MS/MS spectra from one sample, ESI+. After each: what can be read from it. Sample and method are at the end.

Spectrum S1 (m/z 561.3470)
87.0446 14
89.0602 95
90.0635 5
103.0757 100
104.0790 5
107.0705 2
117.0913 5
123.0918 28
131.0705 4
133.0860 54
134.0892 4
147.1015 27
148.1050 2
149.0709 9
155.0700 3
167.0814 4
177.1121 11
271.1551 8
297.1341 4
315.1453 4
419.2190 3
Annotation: Ion C25H53O13+, likely [M+H]+ of C25H52O13; structure open. Class: Organooxygen compounds. RT 4.0 min.
Peaks:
  297.1341 C15H21O6+
  271.1551 C14H23O5+
  177.1121 C8H17O4+
  147.1015 C7H15O3+
  117.0913 C6H13O2+
  103.0757 C5H11O2+
  89.0602 C4H9O2+
  87.0446 C4H7O2+
Structure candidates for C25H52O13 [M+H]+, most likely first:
  COCCOCCOCCOCCOCCOCCOCCOCCOCCOCCOCCOCCO 51%
  not listed 49%

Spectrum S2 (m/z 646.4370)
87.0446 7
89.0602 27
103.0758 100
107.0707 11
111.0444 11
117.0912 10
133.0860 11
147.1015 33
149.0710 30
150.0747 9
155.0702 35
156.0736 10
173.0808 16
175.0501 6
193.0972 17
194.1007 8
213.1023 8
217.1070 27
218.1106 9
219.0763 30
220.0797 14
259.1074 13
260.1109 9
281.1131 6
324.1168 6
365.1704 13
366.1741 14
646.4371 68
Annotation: Ion C30H64NO13+, likely [M+NH4]+ of C30H60O13; structure open. RT 4.0 min.
Peaks:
  646.4371 C30H64NO13+ precursor
  259.1074 C11H17NO6+•
  217.1070 C10H17O5+
  173.0808 C8H13O4+
  147.1015 C7H15O3+
  117.0912 C6H13O2+
  111.0444 C6H7O2+
  107.0707 C4H11O3+
  103.0758 C5H11O2+
  89.0602 C4H9O2+
  87.0446 C4H7O2+

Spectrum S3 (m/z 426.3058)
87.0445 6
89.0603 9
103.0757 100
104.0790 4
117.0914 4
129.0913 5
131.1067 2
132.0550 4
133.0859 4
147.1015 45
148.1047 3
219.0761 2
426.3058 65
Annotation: The ion is C20H44NO8+. RT 3.7 min.
Peaks:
  426.3058 C20H44NO8+ precursor
  147.1015 C7H15O3+
  129.0913 C7H13O2+
  117.0914 C6H13O2+
  103.0757 C5H11O2+
  89.0603 C4H9O2+
  87.0445 C4H7O2+

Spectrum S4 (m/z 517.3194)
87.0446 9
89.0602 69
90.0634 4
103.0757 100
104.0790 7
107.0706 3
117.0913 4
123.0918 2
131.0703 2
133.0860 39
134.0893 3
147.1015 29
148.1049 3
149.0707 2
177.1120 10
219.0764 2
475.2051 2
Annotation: The ion is C23H49O12+. Class: Organooxygen compounds. RT 3.8 min.
Peaks:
  177.1120 C8H17O4+
  147.1015 C7H15O3+
  117.0913 C6H13O2+
  103.0757 C5H11O2+
  89.0602 C4H9O2+
  87.0446 C4H7O2+

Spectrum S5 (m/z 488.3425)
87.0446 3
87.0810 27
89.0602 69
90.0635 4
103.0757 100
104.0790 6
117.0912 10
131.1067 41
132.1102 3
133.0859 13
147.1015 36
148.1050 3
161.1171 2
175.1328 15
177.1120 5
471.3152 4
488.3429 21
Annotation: Ion C22H50NO10+, likely [M+NH4]+ of C22H46O10; structure open. RT 3.6 min.
Peaks:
  488.3429 C22H50NO10+ precursor
  177.1120 C8H17O4+
  175.1328 C9H19O3+
  147.1015 C7H15O3+
  131.1067 C7H15O2+
  117.0912 C6H13O2+
  103.0757 C5H11O2+
  89.0602 C4H9O2+
  87.0810 C5H11O+
Structure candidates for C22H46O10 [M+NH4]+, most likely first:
  CCCOCCOCCOCCOCCOCCOCCOCCOCCOCCOC 49%
  COCCOCCOCCOCCOCCOCCOCCOCCOCCOC(C)C 14%
  not listed 37%

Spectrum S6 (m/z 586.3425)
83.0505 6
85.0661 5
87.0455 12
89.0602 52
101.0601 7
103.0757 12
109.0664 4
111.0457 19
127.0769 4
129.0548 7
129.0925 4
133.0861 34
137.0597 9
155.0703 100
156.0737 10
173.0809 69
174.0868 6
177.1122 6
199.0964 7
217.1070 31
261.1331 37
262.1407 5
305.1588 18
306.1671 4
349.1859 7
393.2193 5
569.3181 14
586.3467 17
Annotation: Ion C26H52NO13+, likely [M+NH4]+ of C26H48O13; structure open. RT 3.7 min.
Peaks:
  586.3467 C26H52NO13+ precursor
  569.3181 C26H49O13+ loss of NH3
  349.1859 C16H29O8+
  305.1588 C14H25O7+
  261.1331 C12H21O6+
  217.1070 C10H17O5+
  199.0964 C10H15O4+
  177.1122 C8H17O4+
  173.0809 C8H13O4+
  137.0597 C8H9O2+
  129.0925 C7H13O2+
  129.0548 C6H9O3+
  103.0757 C5H11O2+
  101.0601 C5H9O2+
  89.0602 C4H9O2+
  85.0661 C5H9O+

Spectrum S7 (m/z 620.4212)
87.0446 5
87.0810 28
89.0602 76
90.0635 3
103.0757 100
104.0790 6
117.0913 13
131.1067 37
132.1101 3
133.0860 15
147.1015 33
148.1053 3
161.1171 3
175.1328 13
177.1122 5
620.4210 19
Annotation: Ion C28H62NO13+, likely [M+NH4]+ of C28H58O13; structure open. Class: Organooxygen compounds. RT 3.8 min.
Peaks:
  620.4210 C28H62NO13+ precursor
  177.1122 C8H17O4+
  175.1328 C9H19O3+
  147.1015 C7H15O3+
  131.1067 C7H15O2+
  117.0913 C6H13O2+
  103.0757 C5H11O2+
  89.0602 C4H9O2+
  87.0810 C5H11O+
  87.0446 C4H7O2+
Structure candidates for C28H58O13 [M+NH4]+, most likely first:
  CCCOCCOCCOCCOCCOCCOCCOCCOCCOCCOCCOCCOCCOC 30%
  COCCOCCOCCOCCOCCOCCOCCOCCOCCOCCOCCOCCOC(C)C 30%
  not listed 40%

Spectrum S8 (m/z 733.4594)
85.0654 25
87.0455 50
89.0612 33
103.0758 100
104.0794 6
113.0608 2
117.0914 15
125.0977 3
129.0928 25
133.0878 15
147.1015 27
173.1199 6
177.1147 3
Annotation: The ion is C34H69O16+. This ion alone may not settle the call. RT 3.8 min.
Peaks:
  147.1015 C7H15O3+
  117.0914 C6H13O2+
  103.0758 C5H11O2+
  85.0654 C5H9O+

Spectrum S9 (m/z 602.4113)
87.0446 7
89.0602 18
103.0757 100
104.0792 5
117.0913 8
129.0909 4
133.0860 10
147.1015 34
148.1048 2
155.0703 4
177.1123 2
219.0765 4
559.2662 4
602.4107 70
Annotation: Ion C28H60NO12+, likely [M+NH4]+ of C28H56O12; structure open. RT 3.9 min.
Peaks:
  602.4107 C28H60NO12+ precursor
  147.1015 C7H15O3+
  117.0913 C6H13O2+
  103.0757 C5H11O2+
  89.0602 C4H9O2+
  87.0446 C4H7O2+

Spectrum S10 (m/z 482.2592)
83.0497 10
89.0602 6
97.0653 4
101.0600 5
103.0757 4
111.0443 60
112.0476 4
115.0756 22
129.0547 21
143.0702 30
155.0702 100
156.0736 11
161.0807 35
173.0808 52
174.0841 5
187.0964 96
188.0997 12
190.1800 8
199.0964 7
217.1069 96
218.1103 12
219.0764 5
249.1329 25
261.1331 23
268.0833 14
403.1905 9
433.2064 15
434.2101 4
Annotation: Ion C21H40NO11+, likely [M+NH4]+ of C21H36O11; structure open. RT 3.9 min.
Peaks:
  433.2064 C20H33O10+ loss of CH7NO
  261.1331 C12H21O6+
  249.1329 C11H21O6+
  217.1069 C10H17O5+
  199.0964 C10H15O4+
  190.1800 C10H24NO2+
  187.0964 C9H15O4+
  173.0808 C8H13O4+
  161.0807 C7H13O4+
  143.0702 C7H11O3+
  129.0547 C6H9O3+
  115.0756 C6H11O2+
  111.0443 C6H7O2+
  101.0600 C5H9O2+
  97.0653 C6H9O+
  89.0602 C4H9O2+
  83.0497 C5H7O+

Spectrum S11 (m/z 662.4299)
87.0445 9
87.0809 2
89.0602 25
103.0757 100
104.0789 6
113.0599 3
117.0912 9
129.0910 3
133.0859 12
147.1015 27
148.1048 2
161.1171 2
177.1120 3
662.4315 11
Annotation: Ion C30H64NO14+, likely [M+NH4]+ of C30H60O14; structure open. Class: Organooxygen compounds. RT 4.0 min.
Peaks:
  662.4315 C30H64NO14+ precursor
  147.1015 C7H15O3+
  117.0912 C6H13O2+
  103.0757 C5H11O2+
  89.0602 C4H9O2+
  87.0445 C4H7O2+
Structure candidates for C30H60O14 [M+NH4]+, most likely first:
  C=CCOCCOCCOCCOCCOCCOCCOCCOCCOCCOCCOCCOCCOCCOC 30%
  COCCOCCOCCOCCOCCOCCOCCOCCOCCOCCOCCOCCOC1CCCCO1 11%
  COCCOCCOCCOCCOCCOCCOCCOCCOCCOCCOCCOCCC(=O)OC(C)(C)C 5%
  C=COCCCOCCOCCOCCOCCOCCOCCOCCOCCOCCOCCOCCOCCOC 4%
  not listed 50%

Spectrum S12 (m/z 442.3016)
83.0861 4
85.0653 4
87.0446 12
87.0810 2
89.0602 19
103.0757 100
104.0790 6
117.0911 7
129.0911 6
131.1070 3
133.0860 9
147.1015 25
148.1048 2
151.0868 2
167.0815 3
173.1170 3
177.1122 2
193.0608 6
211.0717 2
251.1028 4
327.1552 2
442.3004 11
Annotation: Ion C20H44NO9+, likely [M+NH4]+ of C20H40O9; structure open. RT 4.0 min.
Peaks:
  442.3004 C20H44NO9+ precursor
  147.1015 C7H15O3+
  129.0911 C7H13O2+
  117.0911 C6H13O2+
  103.0757 C5H11O2+
  89.0602 C4H9O2+
  87.0446 C4H7O2+
  85.0653 C5H9O+
Structure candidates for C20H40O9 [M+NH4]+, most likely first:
  C=CCOCCOCCOCCOCCOCCOCCOCCOCCOC 45%
  not listed 55%

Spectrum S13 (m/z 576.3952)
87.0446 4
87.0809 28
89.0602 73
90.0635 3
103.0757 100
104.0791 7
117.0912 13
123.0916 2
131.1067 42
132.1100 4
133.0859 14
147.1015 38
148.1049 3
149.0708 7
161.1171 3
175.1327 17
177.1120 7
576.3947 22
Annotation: Ion C26H58NO12+, likely [M+NH4]+ of C26H54O12; structure open. RT 3.7 min.
Peaks:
  576.3947 C26H58NO12+ precursor
  177.1120 C8H17O4+
  175.1327 C9H19O3+
  147.1015 C7H15O3+
  131.1067 C7H15O2+
  117.0912 C6H13O2+
  103.0757 C5H11O2+
  89.0602 C4H9O2+
  87.0809 C5H11O+
  87.0446 C4H7O2+
Structure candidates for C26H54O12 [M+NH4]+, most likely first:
  COCCOCCOCCOCCOCCOCCOCCOCCOCCOCCOCCOC(C)C 7%
  CCCOCCOCCOCCOCCOCCOCCOCCOCCOCCOCCOCCOC 7%
  not listed 86%

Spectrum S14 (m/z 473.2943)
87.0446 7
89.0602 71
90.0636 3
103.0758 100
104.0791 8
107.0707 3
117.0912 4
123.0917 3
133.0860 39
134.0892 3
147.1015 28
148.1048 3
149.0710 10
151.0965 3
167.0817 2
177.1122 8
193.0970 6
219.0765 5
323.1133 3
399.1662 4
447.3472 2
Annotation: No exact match. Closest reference: undecaethylene glycol, OCCOCCOCCOCCOCCOCCOCCOCCOCCOCCOCCO ([M+H]+ 503.3062), shifted by -30.0106 (-CH2O). Formula C21H44O11, [M+H]+. The scaffold is a hypothesis. RT 3.8 min.
Peaks:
  177.1122 C8H17O4+
  147.1015 C7H15O3+
  117.0912 C6H13O2+
  107.0707 C4H11O3+
  103.0758 C5H11O2+
  89.0602 C4H9O2+
  87.0446 C4H7O2+

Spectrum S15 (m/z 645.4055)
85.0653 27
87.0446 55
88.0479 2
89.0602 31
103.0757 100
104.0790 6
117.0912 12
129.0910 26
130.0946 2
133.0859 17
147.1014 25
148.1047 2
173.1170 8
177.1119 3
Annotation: The ion is C30H61O14+. Class: Organooxygen compounds. RT 3.7 min.
Peaks:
  173.1170 C9H17O3+
  147.1014 C7H15O3+
  129.0910 C7H13O2+
  117.0912 C6H13O2+
  103.0757 C5H11O2+
  89.0602 C4H9O2+
  87.0446 C4H7O2+
  85.0653 C5H9O+

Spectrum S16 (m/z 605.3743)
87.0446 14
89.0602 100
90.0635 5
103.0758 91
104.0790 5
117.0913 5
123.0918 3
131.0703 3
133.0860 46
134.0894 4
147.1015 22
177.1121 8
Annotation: The ion is C27H57O14+. Class: Organooxygen compounds. RT 4.0 min.
Peaks:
  177.1121 C8H17O4+
  147.1015 C7H15O3+
  117.0913 C6H13O2+
  103.0758 C5H11O2+
  89.0602 C4H9O2+
  87.0446 C4H7O2+

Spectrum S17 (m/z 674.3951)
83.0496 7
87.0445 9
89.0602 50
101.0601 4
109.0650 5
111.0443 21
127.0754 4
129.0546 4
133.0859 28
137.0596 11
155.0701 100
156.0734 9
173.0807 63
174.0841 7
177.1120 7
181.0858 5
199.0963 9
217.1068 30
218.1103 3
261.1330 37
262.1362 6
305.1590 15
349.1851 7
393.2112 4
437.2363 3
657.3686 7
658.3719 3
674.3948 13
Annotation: Ion C30H60NO15+, likely [M+NH4]+ of C30H56O15; structure open. RT 3.7 min.
Peaks:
  674.3948 C30H60NO15+ precursor
  657.3686 C30H57O15+ loss of NH3
  349.1851 C16H29O8+
  305.1590 C14H25O7+
  261.1330 C12H21O6+
  217.1068 C10H17O5+
  199.0963 C10H15O4+
  181.0858 C10H13O3+
  177.1120 C8H17O4+
  173.0807 C8H13O4+
  137.0596 C8H9O2+
  129.0546 C6H9O3+
  111.0443 C6H7O2+
  109.0650 C7H9O+
  101.0601 C5H9O2+
  89.0602 C4H9O2+
  87.0445 C4H7O2+
  83.0496 C5H7O+

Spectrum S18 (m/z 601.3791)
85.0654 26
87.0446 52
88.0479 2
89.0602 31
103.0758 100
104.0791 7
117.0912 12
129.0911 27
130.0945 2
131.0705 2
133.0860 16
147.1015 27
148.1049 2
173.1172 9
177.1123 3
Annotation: The ion is C28H57O13+. RT 3.6 min.
Peaks:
  173.1172 C9H17O3+
  147.1015 C7H15O3+
  129.0911 C7H13O2+
  117.0912 C6H13O2+
  103.0758 C5H11O2+
  89.0602 C4H9O2+
  87.0446 C4H7O2+
  85.0654 C5H9O+

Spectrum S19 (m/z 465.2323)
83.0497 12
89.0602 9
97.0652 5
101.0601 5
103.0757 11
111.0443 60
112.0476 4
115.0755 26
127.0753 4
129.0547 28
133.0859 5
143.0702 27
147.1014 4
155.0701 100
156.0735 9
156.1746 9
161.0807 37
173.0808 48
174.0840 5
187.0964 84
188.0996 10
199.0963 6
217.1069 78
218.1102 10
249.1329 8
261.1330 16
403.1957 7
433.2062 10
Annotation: Ion C21H37O11+, likely [M+H]+ of C21H36O11; structure open. Class: Carboxylic acids and derivatives. RT 4.0 min.
Peaks:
  433.2062 C20H33O10+ loss of CH4O
  403.1957 C19H31O9+ loss of C2H6O2
  261.1330 C12H21O6+
  249.1329 C11H21O6+
  217.1069 C10H17O5+
  199.0963 C10H15O4+
  187.0964 C9H15O4+
  173.0808 C8H13O4+
  161.0807 C7H13O4+
  147.1014 C7H15O3+
  143.0702 C7H11O3+
  129.0547 C6H9O3+
  127.0753 C7H11O2+
  115.0755 C6H11O2+
  111.0443 C6H7O2+
  103.0757 C5H11O2+
  101.0601 C5H9O2+
  97.0652 C6H9O+
  89.0602 C4H9O2+
  83.0497 C5H7O+

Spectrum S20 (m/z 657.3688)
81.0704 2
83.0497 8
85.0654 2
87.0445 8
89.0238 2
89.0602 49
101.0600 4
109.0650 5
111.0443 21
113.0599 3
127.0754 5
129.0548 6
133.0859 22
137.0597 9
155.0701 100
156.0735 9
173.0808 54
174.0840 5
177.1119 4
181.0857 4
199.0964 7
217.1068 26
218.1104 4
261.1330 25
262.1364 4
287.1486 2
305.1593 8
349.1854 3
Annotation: The ion is C30H57O15+. RT 3.7 min.
Peaks:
  305.1593 C14H25O7+
  261.1330 C12H21O6+
  217.1068 C10H17O5+
  199.0964 C10H15O4+
  181.0857 C10H13O3+
  173.0808 C8H13O4+
  137.0597 C8H9O2+
  129.0548 C6H9O3+
  127.0754 C7H11O2+
  111.0443 C6H7O2+
  109.0650 C7H9O+
  89.0602 C4H9O2+
  87.0445 C4H7O2+
  83.0497 C5H7O+

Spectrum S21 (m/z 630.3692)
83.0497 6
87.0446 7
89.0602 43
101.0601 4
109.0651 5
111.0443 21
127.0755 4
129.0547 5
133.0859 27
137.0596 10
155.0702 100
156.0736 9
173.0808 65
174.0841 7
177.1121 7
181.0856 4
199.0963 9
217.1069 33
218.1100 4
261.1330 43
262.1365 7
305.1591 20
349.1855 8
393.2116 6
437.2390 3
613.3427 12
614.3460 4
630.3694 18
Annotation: Ion C28H56NO14+, likely [M+NH4]+ of C28H52O14; structure open. RT 3.6 min.
Peaks:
  630.3694 C28H56NO14+ precursor
  613.3427 C28H53O14+ loss of NH3
  393.2116 C18H33O9+
  349.1855 C16H29O8+
  305.1591 C14H25O7+
  261.1330 C12H21O6+
  217.1069 C10H17O5+
  199.0963 C10H15O4+
  181.0856 C10H13O3+
  177.1121 C8H17O4+
  173.0808 C8H13O4+
  137.0596 C8H9O2+
  129.0547 C6H9O3+
  127.0755 C7H11O2+
  111.0443 C6H7O2+
  109.0651 C7H9O+
  101.0601 C5H9O2+
  89.0602 C4H9O2+
  87.0446 C4H7O2+
  83.0497 C5H7O+

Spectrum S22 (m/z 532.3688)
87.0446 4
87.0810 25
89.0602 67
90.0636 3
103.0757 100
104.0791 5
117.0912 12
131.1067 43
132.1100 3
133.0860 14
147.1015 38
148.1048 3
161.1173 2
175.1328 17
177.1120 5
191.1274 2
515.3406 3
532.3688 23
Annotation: Ion C24H54NO11+, likely [M+NH4]+ of C24H50O11; structure open. RT 3.6 min.
Peaks:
  532.3688 C24H54NO11+ precursor
  177.1120 C8H17O4+
  175.1328 C9H19O3+
  147.1015 C7H15O3+
  131.1067 C7H15O2+
  117.0912 C6H13O2+
  103.0757 C5H11O2+
  89.0602 C4H9O2+
  87.0810 C5H11O+
Structure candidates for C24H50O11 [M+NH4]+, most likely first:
  CCCOCCOCCOCCOCCOCCOCCOCCOCCOCCOCCOC 30%
  COCCOCCOCCOCCOCCOCCOCCOCCOCCOCCOC(C)C 27%
  not listed 43%

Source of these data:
Source: Homo sapiens
Instrument: Q Exactive
Study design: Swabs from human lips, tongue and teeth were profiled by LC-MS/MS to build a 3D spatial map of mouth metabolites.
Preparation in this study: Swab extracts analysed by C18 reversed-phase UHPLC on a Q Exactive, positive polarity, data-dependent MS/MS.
Method: C18 RP-UHPLC, Q Exactive, positive mode
Material: mouth swab
Dataset: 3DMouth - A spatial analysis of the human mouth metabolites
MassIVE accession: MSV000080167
